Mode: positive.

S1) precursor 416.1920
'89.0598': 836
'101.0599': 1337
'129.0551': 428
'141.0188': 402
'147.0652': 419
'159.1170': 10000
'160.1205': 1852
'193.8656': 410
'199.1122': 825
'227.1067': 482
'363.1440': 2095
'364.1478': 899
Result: Likely formula C19H26O9 ([M+NH4]+, ion C19H30NO9+). RT = 2.9 min.
Fragment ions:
- 89.0598 = C4H9O2+
- 101.0599 = C5H9O2+
- 129.0551 = C6H9O3+
- 141.0188 = C6H5O4+
- 147.0652 = C6H11O4+
- 159.1170 = C12H15+
- 199.1122 = C14H15O+
- 227.1067 = C15H15O2+ (C4H15NO7 lost)
- 363.1440 = C19H23O7+ (2 H2O + NH3 lost)

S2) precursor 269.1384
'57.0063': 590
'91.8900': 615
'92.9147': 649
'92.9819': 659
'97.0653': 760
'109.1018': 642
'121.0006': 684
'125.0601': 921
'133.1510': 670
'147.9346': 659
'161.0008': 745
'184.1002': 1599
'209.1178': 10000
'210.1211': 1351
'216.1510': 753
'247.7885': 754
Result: Ion formula C14H21O5+; adduct and structure open. Another ion of the same compound would help confirm this. RT = 3.9 min.
Fragment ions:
- 92.9819 = CHO5+ (C13H20 lost)
- 97.0653 = C6H9O+ (C8H12O4 lost)
- 109.1018 = C8H13+ (C6H8O5 lost)
- 125.0601 = C7H9O2+ (C7H12O3 lost)
- 209.1178 = C12H17O3+ (C2H4O2 lost)

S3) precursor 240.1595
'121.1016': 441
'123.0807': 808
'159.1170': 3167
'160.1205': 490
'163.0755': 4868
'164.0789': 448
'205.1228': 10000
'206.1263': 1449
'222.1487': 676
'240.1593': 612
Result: Ion formula C13H22NO3+; adduct and structure open. Likely class: Phenylpropanoic acids. RT = 3.4 min.
Fragment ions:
- 121.1016 = C9H13+ (C4H9NO3 lost)
- 123.0807 = C8H11O+ (C5H11NO2 lost)
- 159.1170 = C12H15+ (CH7NO3 lost)
- 163.0755 = C10H11O2+ (C3H11NO lost)
- 205.1228 = C13H17O2+ (H2O + NH3 lost)
- 222.1487 = C13H20NO2+ (H2O lost)
- 240.1593 = C13H22NO3+ precursor

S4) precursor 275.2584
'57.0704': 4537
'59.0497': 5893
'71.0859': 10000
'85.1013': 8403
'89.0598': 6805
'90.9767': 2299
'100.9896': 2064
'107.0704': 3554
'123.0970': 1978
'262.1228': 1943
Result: Likely formula C16H34O3 ([M+H]+, ion C16H35O3+). Likely class: Organooxygen compounds. RT = 6.1 min.
Possible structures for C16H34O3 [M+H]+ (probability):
- 1-(1-decoxypropan-2-yloxy)propan-2-ol, CCCCCCCCCCOCC(C)OCC(C)O 36%
- 2-(2-dodecoxyethoxy)ethanol, CCCCCCCCCCCCOCCOCCO 8%
- 2-(2-decoxypropoxy)propan-1-ol, CCCCCCCCCCOC(C)COC(C)CO 4%
- other 52%
Fragment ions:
- 57.0704 = C4H9+
- 59.0497 = C3H7O+
- 71.0859 = C5H11+
- 85.1013 = C6H13+ (C10H22O3 lost)
- 107.0704 = C4H11O3+ (C12H24 lost)

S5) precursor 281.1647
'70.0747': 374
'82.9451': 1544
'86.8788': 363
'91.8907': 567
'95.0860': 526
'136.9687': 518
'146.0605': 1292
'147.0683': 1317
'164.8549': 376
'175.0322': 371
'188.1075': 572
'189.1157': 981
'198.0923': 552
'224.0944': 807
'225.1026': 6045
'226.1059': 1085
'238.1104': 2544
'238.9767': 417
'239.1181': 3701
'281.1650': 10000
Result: Best ion formula, uncertain: C18H21N2O+. RT = 4.4 min.
Fragment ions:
- 95.0860 = C7H11+ (C11H10N2O lost)
- 146.0605 = C9H8NO+ (C9H13N lost)
- 147.0683 = C9H9NO+•
- 188.1075 = C12H14NO+ (C6H7N lost)
- 189.1157 = C12H15NO+•
- 198.0923 = C13H12NO+ (C5H9N lost)
- 224.0944 = C14H12N2O+•
- 225.1026 = C14H13N2O+ (C4H8 lost)
- 238.1104 = C15H14N2O+•
- 239.1181 = C15H15N2O+ (C3H6 lost)
- 281.1650 = C18H21N2O+ precursor

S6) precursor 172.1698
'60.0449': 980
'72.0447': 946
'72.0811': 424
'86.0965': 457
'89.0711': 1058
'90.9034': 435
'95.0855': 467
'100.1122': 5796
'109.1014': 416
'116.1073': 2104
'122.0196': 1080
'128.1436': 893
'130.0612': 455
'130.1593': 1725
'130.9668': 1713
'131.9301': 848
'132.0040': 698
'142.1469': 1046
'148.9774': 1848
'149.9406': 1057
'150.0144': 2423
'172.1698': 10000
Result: Likely formula C10H21NO ([M+H]+, ion C10H22NO+). RT = 4.2 min.
Possible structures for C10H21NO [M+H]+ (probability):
- N,N-Dibutylacetamide, CCCCN(CCCC)C(C)=O 19%
- other 81%
Fragment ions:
- 60.0449 = C2H6NO+ (C8H16 lost)
- 72.0447 = C3H6NO+ (C7H16 lost)
- 72.0811 = C4H10N+ (C6H12O lost)
- 86.0965 = C5H12N+ (C5H10O lost)
- 95.0855 = C7H11+ (C3H11NO lost)
- 100.1122 = C6H14N+ (C4H8O lost)
- 109.1014 = C8H13+ (C2H9NO lost)
- 116.1073 = C6H14NO+ (C4H8 lost)
- 128.1436 = C8H18N+ (C2H4O lost)
- 130.1593 = C8H20N+ (C2H2O lost)
- 172.1698 = C10H22NO+ precursor

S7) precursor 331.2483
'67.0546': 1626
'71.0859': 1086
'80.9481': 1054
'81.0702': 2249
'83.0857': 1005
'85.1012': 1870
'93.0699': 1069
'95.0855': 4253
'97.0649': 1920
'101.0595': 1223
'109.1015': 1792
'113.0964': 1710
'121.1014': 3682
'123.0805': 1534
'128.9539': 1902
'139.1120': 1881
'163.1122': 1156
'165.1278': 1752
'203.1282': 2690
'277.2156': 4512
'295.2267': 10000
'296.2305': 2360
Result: Likely formula C18H34O5 ([M+H]+, ion C18H35O5+). RT = 4.1 min.
Fragment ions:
- 67.0546 = C5H7+
- 71.0859 = C5H11+
- 81.0702 = C6H9+
- 83.0857 = C6H11+
- 85.1012 = C6H13+
- 93.0699 = C7H9+
- 95.0855 = C7H11+
- 97.0649 = C6H9O+
- 101.0595 = C5H9O2+
- 109.1015 = C8H13+
- 113.0964 = C7H13O+
- 121.1014 = C9H13+
- 123.0805 = C8H11O+
- 139.1120 = C9H15O+ (C9H20O4 lost)
- 163.1122 = C11H15O+ (C7H20O4 lost)
- 165.1278 = C11H17O+ (C7H18O4 lost)
- 203.1282 = C10H19O4+ (C8H16O lost)
- 277.2156 = C18H29O2+ (3 H2O lost)
- 295.2267 = C18H31O3+ (2 H2O lost)

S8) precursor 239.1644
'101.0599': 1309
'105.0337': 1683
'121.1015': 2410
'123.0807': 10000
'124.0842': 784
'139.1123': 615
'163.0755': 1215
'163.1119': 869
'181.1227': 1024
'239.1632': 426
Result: Likely formula C14H22O3 ([M+H]+, ion C14H23O3+). RT = 3.7 min.
Possible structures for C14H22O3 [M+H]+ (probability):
- 2-[(3S,4R)-4-methyl-2-oxo-3-(3-oxobutyl)cyclohexyl]propanal, CC(=O)CCC1C(=O)C(C(C)C=O)CCC1C 11%
- CC(=O)CC=C=C1C(C)(C)CC(O)CC1(C)O 3%
- other 86%
Fragment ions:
- 101.0599 = C5H9O2+ (C9H14O lost)
- 105.0337 = C7H5O+ (C7H18O2 lost)
- 121.1015 = C9H13+ (C5H10O3 lost)
- 123.0807 = C8H11O+ (C6H12O2 lost)
- 139.1123 = C9H15O+ (C5H8O2 lost)
- 163.1119 = C11H15O+ (C3H8O2 lost)
- 181.1227 = C11H17O2+ (C3H6O lost)
- 239.1632 = C14H23O3+ precursor

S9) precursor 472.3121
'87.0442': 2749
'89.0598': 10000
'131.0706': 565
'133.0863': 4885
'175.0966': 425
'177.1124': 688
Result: Likely formula C21H42O10 ([M+NH4]+, ion C21H46NO10+). Likely class: Organooxygen compounds. RT = 3.3 min.
Possible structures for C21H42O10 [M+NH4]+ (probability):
- C=C(C)OCCOCCOCCOCCOCCOCCOCCOCCOCCO (in silico) 8%
- CC1(C)OCCOCCOCCOCCOCCOCCOCCOCCOCCO1 (in silico) 4%
- other 88%
Fragment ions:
- 87.0442 = C4H7O2+
- 89.0598 = C4H9O2+
- 131.0706 = C6H11O3+
- 133.0863 = C6H13O3+
- 175.0966 = C8H15O4+
- 177.1124 = C8H17O4+

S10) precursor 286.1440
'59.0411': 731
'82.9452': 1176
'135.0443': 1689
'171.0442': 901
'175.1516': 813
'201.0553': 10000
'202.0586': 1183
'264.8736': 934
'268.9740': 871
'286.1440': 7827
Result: Ion formula C17H20NO3+; adduct and structure open. Likely class: Benzodioxoles. RT = 4.6 min.
Fragment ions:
- 135.0443 = C8H7O2+ (C9H13NO lost)
- 171.0442 = C11H7O2+ (C6H13NO lost)
- 201.0553 = C12H9O3+ (C5H11N lost)
- 286.1440 = C17H20NO3+ precursor

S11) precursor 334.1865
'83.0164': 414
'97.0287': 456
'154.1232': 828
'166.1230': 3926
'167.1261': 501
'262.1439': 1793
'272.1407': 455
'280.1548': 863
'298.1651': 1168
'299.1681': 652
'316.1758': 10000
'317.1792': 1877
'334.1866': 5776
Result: Likely formula C15H27NO7 ([M+H]+, ion C15H28NO7+). RT = 1.1 min.
Fragment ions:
- 97.0287 = C5H5O2+
- 154.1232 = C9H16NO+ (C6H12O6 lost)
- 166.1230 = C10H16NO+ (C5H12O6 lost)
- 262.1439 = C15H20NO3+ (H8O4 lost)
- 280.1548 = C15H22NO4+ (3 H2O lost)
- 298.1651 = C15H24NO5+ (2 H2O lost)
- 316.1758 = C15H26NO6+ (H2O lost)
- 334.1866 = C15H28NO7+ precursor

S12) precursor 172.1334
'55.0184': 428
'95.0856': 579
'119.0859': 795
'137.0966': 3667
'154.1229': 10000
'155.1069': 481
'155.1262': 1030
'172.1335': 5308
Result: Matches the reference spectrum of gabapentin. Formula C9H17NO2, ion [M+H]+, structure NCC1(CC(=O)O)CCCCC1. Compound class: Organic acids and derivatives / Carboxylic acids and derivatives. RT = 1.1 min.
Fragment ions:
- 55.0184 = C3H3O+ (C6H15NO lost)
- 95.0856 = C7H11+ (C2H7NO2 lost)
- 119.0859 = C9H11+ (2 H2O + NH3 lost)
- 137.0966 = C9H13O+ (H2O + NH3 lost)
- 154.1229 = C9H16NO+ (H2O lost)
- 155.1069 = C9H15O2+ (NH3 lost)
- 172.1335 = C9H18NO2+ precursor

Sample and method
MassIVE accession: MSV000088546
